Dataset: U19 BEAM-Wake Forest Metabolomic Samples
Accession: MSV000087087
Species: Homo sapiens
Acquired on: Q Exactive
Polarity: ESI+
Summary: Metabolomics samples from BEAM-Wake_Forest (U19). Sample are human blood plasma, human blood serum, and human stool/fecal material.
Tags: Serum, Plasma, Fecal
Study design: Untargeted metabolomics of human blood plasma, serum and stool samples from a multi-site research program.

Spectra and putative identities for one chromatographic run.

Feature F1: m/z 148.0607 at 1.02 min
148.0607 8 C5H10NO4+ precursor
130.9667 3
130.0866 4
130.0502 31 C5H8NO3+ (H2O lost)
105.0336 12
102.0551 31 C4H8NO2+ (CH2O2 lost)
85.0479 4
84.0809 8
84.0445 100 C4H6NO+ (CH2O2 + H2O lost)
56.0500 3 C3H6N+ (C2H4O4 lost)
C5H9NO4, seen as [M+H]+. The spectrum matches glutamic acid, NC(CCC(=O)O)C(=O)O (MSI level 2). Compound class: Organic acids and derivatives > Carboxylic acids and derivatives.

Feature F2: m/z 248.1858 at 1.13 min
224.9271 34
185.1180 39 C10H17O3+ (C2H9NO lost)
167.1068 100 C10H15O2+ (C2H11NO2 lost)
149.0963 23 C10H13O+ (C2H13NO3 lost)
121.1015 39 C9H13+
109.0650 28 C7H9O+
107.0856 30 C8H11+
85.0649 87 C5H9O+
81.0337 25 C5H5O+
72.0811 25
Composition C12H26NO4+; not identified further. Estimated probability 0.94.

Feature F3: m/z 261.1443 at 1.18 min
261.1444 17 C11H21N2O5+ precursor
244.1180 14 C11H18NO5+ (NH3 lost)
216.0327 5
198.1132 19 C10H16NO3+ (CH5NO2 lost)
150.0587 5
132.1023 75 C6H14NO2+
130.0502 15 C5H8NO3+
87.1000 5
86.0965 100 C5H12N+
84.0445 36 C4H6NO+
C11H20N2O5, [M+H]+: gamma-Glutamylleucine or an isomer (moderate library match). CC(C)CC(NC(=O)CCC(N)C(=O)O)C(=O)O. Class: Organic acids and derivatives / Carboxylic acids and derivatives.

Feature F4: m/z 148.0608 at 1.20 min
148.0607 7 C5H10NO4+ precursor
130.0866 4
130.0503 28 C5H8NO3+ (H2O lost)
105.0336 13
102.0551 32 C4H8NO2+ (CH2O2 lost)
87.0441 3
85.0479 5
84.0809 7
84.0445 100 C4H6NO+ (CH2O2 + H2O lost)
56.0500 3 C3H6N+ (C2H4O4 lost)
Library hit: glutamic acid; C5H9NO4; [M+H]+; NC(CCC(=O)O)C(=O)O. Class: Organic acids and derivatives / Carboxylic acids and derivatives.

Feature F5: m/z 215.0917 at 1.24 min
197.0815 13 C10H13O4+ (H2O lost)
170.0814 11
169.0858 10 C9H13O3+ (CH2O2 lost)
155.0704 100 C8H11O3+ (C2H4O2 lost)
151.0757 22 C9H11O2+ (CH2O2 + H2O lost)
137.0601 14 C8H9O2+ (C2H6O3 lost)
109.0649 21 C7H9O+
81.0701 10 C6H9+
72.0810 14
70.0654 23
Formula only (level 4): C10H14O5, [M+H]+.

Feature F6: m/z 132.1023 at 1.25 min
132.1022 4 C6H14NO2+ precursor
113.9639 15
90.9477 7
88.0393 3
87.0999 7
86.0965 100 C5H12N+ (CH2O2 lost)
74.0239 4 C2H4NO2+ (C4H10 lost)
72.9374 18
70.0654 3
69.0702 7 C5H9+ (CH5NO2 lost)
Likely formula C6H13NO2 ([M+H]+, ion C6H14NO2+). Likely class: Carboxylic acids and derivatives. Estimated probability 0.98.
Candidates for C6H13NO2 [M+H]+, with the chance of each: Leucine, CC(C)CC(N)C(=O)O: 0.22; Isoleucine, CCC(C)C(N)C(=O)O: 0.12; Norleucine, CCCCC(N)C(=O)O: 0.05; not listed: 0.61

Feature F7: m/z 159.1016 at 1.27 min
141.0913 40 C8H13O2+ (H2O lost)
131.9745 12
128.9510 10
123.0806 9 C8H11O+ (2 H2O lost)
113.9639 62
98.0682 7
97.0648 100 C6H9O+ (C2H6O2 lost)
95.0855 11 C7H11+ (CH2O2 + H2O lost)
81.0700 12 C6H9+ (C2H6O3 lost)
72.9373 9
Likely formula C8H14O3 ([M+H]+, ion C8H15O3+). Estimated probability 0.95.

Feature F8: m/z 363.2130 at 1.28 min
310.1844 19
309.1810 100 C16H25N2O4+ (3 H2O lost)
263.1758 14 C15H23N2O2+
200.1286 21 C10H18NO3+
186.1128 23 C9H16NO3+
166.1229 10 C10H16NO+
164.1071 21 C10H14NO+
150.0915 35 C9H12NO+
86.0965 21 C5H12N+
72.0811 17 C4H10N+
Likely formula C16H30N2O7 ([M+H]+, ion C16H31N2O7+). Estimated probability 0.74.
